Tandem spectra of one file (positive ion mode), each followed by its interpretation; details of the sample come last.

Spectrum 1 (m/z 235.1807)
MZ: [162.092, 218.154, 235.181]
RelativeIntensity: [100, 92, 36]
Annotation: Likely formula C14H22N2O ([M+H]+, ion C14H23N2O+). Estimated probability 0.72. Retention time: 4.7 min.
Fragment ions: m/z 235.181 C14H23N2O+ precursor; m/z 218.154 C14H20NO+ (NH3 lost); m/z 162.092 C10H12NO+ (C4H11N lost)

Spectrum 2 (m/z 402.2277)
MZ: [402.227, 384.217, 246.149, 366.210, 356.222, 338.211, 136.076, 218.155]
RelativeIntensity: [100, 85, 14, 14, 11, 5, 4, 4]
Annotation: Level 3: C23H31NO5 | [M+H]+ | C=CC1=CC2C3OC4(CCC(O4)C(C)CC(=O)C3O)CC(O)C3=NCCC32CC1 or isomer. Retention time: 5.1 min.
Fragment ions: m/z 402.227 C23H32NO5+ precursor; m/z 384.217 C23H30NO4+ (H2O lost); m/z 356.222 C22H30NO3+ (CH2O2 lost); m/z 338.211 C22H28NO2+ (CH2O2 + H2O lost); m/z 246.149 C15H20NO2+ (C8H12O3 lost); m/z 218.155 C14H20NO+ (C9H12O4 lost); m/z 136.076 C8H10NO+

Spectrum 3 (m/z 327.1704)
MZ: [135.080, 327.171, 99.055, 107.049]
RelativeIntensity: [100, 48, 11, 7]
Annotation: Likely formula C19H22N2O3 ([M+H]+, ion C19H23N2O3+). Likely class: Benzene and substituted derivatives. Estimated probability 0.94. Retention time: 6.6 min.
Chance of each structure for C19H22N2O3 [M+H]+: CC(C)(c1ccc(O)cc1)c1ccc(OCC2CN=C(N)O2)cc1 (in silico) (20%); not listed (80%)
Fragment ions: m/z 327.171 C19H23N2O3+ precursor; m/z 135.080 C9H11O+ (C10H12N2O2 lost); m/z 107.049 C7H7O+; m/z 99.055 C4H7N2O+

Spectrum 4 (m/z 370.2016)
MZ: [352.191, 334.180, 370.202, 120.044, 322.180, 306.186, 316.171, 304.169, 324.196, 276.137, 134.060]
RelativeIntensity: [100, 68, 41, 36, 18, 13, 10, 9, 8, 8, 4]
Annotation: Composition C22H28NO4+; not identified further. Estimated probability 1.00. Retention time: 7.9 min.
Fragment ions: m/z 370.202 C22H28NO4+ precursor; m/z 352.191 C22H26NO3+ (H2O lost); m/z 334.180 C22H24NO2+ (2 H2O lost); m/z 324.196 C21H26NO2+ (CH2O2 lost); m/z 322.180 C21H24NO2+ (CH4O2 lost); m/z 306.186 C21H24NO+ (CH2O2 + H2O lost); m/z 304.169 C21H22NO+ (CH6O3 lost); m/z 134.060 C8H8NO+; m/z 120.044 C7H6NO+

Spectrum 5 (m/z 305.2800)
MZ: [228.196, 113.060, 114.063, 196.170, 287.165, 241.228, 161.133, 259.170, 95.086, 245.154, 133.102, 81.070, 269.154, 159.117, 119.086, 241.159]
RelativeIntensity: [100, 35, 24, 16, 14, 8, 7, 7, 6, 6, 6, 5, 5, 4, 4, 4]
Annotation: Composition C16H37N2O3+; not identified further. This ion alone may not settle the call. Estimated probability 0.96. Retention time: 8.6 min.
Fragment ions: m/z 241.228 C14H29N2O+ (C2H8O2 lost); m/z 228.196 C13H26NO2+ (C3H11NO lost); m/z 161.133 C12H17+ (C4H20N2O3 lost); m/z 159.117 C12H15+ (C4H22N2O3 lost); m/z 133.102 C10H13+ (C6H24N2O3 lost); m/z 119.086 C9H11+ (C7H26N2O3 lost); m/z 113.060 C6H9O2+ (C10H28N2O lost); m/z 95.086 C7H11+; m/z 81.070 C6H9+

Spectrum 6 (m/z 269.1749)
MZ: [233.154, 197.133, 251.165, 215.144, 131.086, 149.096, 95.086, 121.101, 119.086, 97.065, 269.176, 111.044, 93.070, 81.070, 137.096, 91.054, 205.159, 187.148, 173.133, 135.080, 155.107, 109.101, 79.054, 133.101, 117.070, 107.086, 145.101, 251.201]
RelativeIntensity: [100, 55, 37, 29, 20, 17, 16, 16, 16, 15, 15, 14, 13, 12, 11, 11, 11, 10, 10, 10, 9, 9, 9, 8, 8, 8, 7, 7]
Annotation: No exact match. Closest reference: FA 18:2;O3 ([M+H-H2O]+ 311.2217), shifted by -42.0470 (-C3H6). Ion formula C15H25O4+. The formula is firmer than the structure. Retention time: 8.6 min.
Fragment ions: m/z 269.176 C15H25O4+ precursor; m/z 251.165 C15H23O3+ (H2O lost); m/z 233.154 C15H21O2+ (2 H2O lost); m/z 215.144 C15H19O+ (3 H2O lost); m/z 197.133 C15H17+ (H8O4 lost); m/z 187.148 C14H19+ (CH6O4 lost); m/z 173.133 C13H17+ (C2H8O4 lost); m/z 149.096 C10H13O+ (C5H12O3 lost); m/z 145.101 C11H13+ (C4H12O4 lost); m/z 137.096 C9H13O+ (C6H12O3 lost); m/z 135.080 C9H11O+ (C6H14O3 lost); m/z 133.101 C10H13+ (C5H12O4 lost); m/z 131.086 C10H11+ (C5H14O4 lost); m/z 121.101 C9H13+ (C6H12O4 lost); m/z 119.086 C9H11+ (C6H14O4 lost); m/z 117.070 C9H9+ (C6H16O4 lost); m/z 109.101 C8H13+ (C7H12O4 lost); m/z 107.086 C8H11+ (C7H14O4 lost); m/z 97.065 C6H9O+ (C9H16O3 lost); m/z 95.086 C7H11+ (C8H14O4 lost); m/z 93.070 C7H9+ (C8H16O4 lost); m/z 91.054 C7H7+ (C8H18O4 lost); m/z 81.070 C6H9+ (C9H16O4 lost); m/z 79.054 C6H7+ (C9H18O4 lost)

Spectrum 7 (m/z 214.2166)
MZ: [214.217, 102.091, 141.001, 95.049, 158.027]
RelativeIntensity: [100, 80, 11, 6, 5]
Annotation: Likely formula C13H27NO ([M+H]+, ion C13H28NO+). Estimated probability 0.98. Retention time: 10.0 min.
Chance of each structure for C13H27NO [M+H]+: N-octylpentanamide, CCCCCCCCNC(=O)CCCC (6%); 3-methyl-N-octylbutanamide, CCCCCCCCNC(=O)CC(C)C (5%); not listed (89%)
Fragment ions: m/z 214.217 C13H28NO+ precursor; m/z 102.091 C5H12NO+ (C8H16 lost)

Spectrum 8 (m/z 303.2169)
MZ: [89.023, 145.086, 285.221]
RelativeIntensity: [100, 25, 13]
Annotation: Likely formula C16H30O5 ([M+H]+, ion C16H31O5+). Estimated probability 0.98. Retention time: 10.8 min.
Fragment ions: m/z 145.086 C7H13O3+ (C9H18O2 lost); m/z 89.023 C3H5O3+

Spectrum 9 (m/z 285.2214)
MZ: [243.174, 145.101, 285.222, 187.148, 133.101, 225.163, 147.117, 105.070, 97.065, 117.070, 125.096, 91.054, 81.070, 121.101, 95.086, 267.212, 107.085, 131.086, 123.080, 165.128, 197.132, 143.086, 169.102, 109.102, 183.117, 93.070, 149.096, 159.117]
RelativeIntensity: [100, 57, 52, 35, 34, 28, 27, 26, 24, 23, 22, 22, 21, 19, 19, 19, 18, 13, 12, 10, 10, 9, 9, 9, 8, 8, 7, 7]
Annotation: Composition C20H29O+; not identified further. Likely class: Prenol lipids. Estimated probability 0.99. Retention time: 11.0 min.
Fragment ions: m/z 285.222 C20H29O+ precursor; m/z 243.174 C17H23O+ (C3H6 lost); m/z 225.163 C17H21+ (C3H8O lost); m/z 197.132 C15H17+ (C5H12O lost); m/z 187.148 C14H19+ (C6H10O lost); m/z 183.117 C14H15+ (C6H14O lost); m/z 169.102 C13H13+ (C7H16O lost); m/z 165.128 C11H17O+ (C9H12 lost); m/z 159.117 C12H15+ (C8H14O lost); m/z 149.096 C10H13O+ (C10H16 lost); m/z 147.117 C11H15+ (C9H14O lost); m/z 145.101 C11H13+ (C9H16O lost); m/z 143.086 C11H11+ (C9H18O lost); m/z 133.101 C10H13+ (C10H16O lost); m/z 131.086 C10H11+ (C10H18O lost); m/z 125.096 C8H13O+ (C12H16 lost); m/z 123.080 C8H11O+ (C12H18 lost); m/z 121.101 C9H13+ (C11H16O lost); m/z 117.070 C9H9+ (C11H20O lost); m/z 109.102 C8H13+ (C12H16O lost); m/z 107.085 C8H11+ (C12H18O lost); m/z 105.070 C8H9+ (C12H20O lost); m/z 97.065 C6H9O+ (C14H20 lost); m/z 95.086 C7H11+ (C13H18O lost); m/z 93.070 C7H9+ (C13H20O lost); m/z 91.054 C7H7+ (C13H22O lost); m/z 81.070 C6H9+

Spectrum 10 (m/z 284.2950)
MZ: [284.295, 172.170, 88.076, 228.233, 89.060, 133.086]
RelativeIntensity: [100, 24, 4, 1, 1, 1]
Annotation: Likely formula C18H37NO ([M+H]+, ion C18H38NO+). Likely class: Fatty Acyls. Estimated probability 0.98. Retention time: 11.3 min.
Chance of each structure for C18H37NO [M+H]+: N-octyldecanamide, CCCCCCCCCC(=O)NCCCCCCCC (30%); Dodecanamide, N-hexyl-, CCCCCCCCCCCC(=O)NCCCCCC (5%); 8-methyl-N-octylnonanamide, CCCCCCCCNC(=O)CCCCCCC(C)C (5%); N-(6-methylheptyl)decanamide, CCCCCCCCCC(=O)NCCCCCC(C)C (4%); not listed (56%)
Fragment ions: m/z 284.295 C18H38NO+ precursor; m/z 228.233 C14H30NO+ (C4H8 lost); m/z 172.170 C10H22NO+ (C8H16 lost); m/z 88.076 C4H10NO+ (C14H28 lost)

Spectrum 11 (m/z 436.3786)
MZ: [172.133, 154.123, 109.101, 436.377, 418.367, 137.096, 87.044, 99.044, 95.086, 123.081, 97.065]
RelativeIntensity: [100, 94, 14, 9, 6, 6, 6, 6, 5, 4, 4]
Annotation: Likely formula C27H49NO3 ([M+H]+, ion C27H50NO3+). Estimated probability 0.91. Retention time: 11.5 min.
Fragment ions: m/z 436.377 C27H50NO3+ precursor; m/z 418.367 C27H48NO2+ (H2O lost); m/z 172.133 C9H18NO2+; m/z 154.123 C9H16NO+; m/z 137.096 C9H13O+; m/z 123.081 C8H11O+; m/z 109.101 C8H13+; m/z 99.044 C5H7O2+; m/z 97.065 C6H9O+; m/z 95.086 C7H11+; m/z 87.044 C4H7O2+

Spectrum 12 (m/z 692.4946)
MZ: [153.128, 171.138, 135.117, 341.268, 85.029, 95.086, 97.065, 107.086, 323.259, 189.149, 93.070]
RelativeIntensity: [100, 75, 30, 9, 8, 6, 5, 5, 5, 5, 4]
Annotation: Likely formula C36H66O11 ([M+NH4]+, ion C36H70NO11+). Estimated probability 0.99. Retention time: 11.5 min.
Chance of each structure for C36H66O11 [M+NH4]+: CCCCCCCC(CC(=O)O)OC(=O)CC(CCCCCCC)OC(=O)CC(CCCCCCC)OC1OC(C)C(O)C(O)C1O (in silico) (15%); not listed (85%)
Fragment ions: m/z 341.268 C20H37O4+; m/z 189.149 C10H21O3+; m/z 171.138 C10H19O2+; m/z 153.128 C10H17O+; m/z 135.117 C10H15+; m/z 107.086 C8H11+; m/z 97.065 C6H9O+; m/z 95.086 C7H11+; m/z 93.070 C7H9+; m/z 85.029 C4H5O2+

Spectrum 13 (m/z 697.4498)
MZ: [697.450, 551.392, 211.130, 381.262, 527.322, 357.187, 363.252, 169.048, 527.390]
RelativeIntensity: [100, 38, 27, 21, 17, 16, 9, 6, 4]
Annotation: Likely formula C36H66O11 ([M+Na]+, ion C36H66NaO11+). This ion alone may not settle the call. Estimated probability 0.93. Retention time: 11.5 min.
Fragment ions: m/z 697.450 C36H66NaO11+ precursor; m/z 551.392 C30H56NaO7+ (C6H10O4 lost); m/z 527.322 C28H47O9+ (C8H19NaO2 lost); m/z 381.262 C20H38NaO5+; m/z 363.252 C20H36NaO4+; m/z 211.130 C10H20NaO3+; m/z 169.048 C6H10NaO4+

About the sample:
Source given for the study: environmental samples
Instrument: Q Exactive
Study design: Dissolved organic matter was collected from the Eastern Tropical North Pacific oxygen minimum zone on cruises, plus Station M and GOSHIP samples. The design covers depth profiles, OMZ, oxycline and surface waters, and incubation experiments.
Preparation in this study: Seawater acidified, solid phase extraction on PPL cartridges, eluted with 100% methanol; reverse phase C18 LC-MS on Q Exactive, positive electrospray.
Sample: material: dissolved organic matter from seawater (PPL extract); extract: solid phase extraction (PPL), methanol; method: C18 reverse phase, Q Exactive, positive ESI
Dataset: Lab ETNP 2017 and 2018
Keywords: DOM, marine metabolomes
Repository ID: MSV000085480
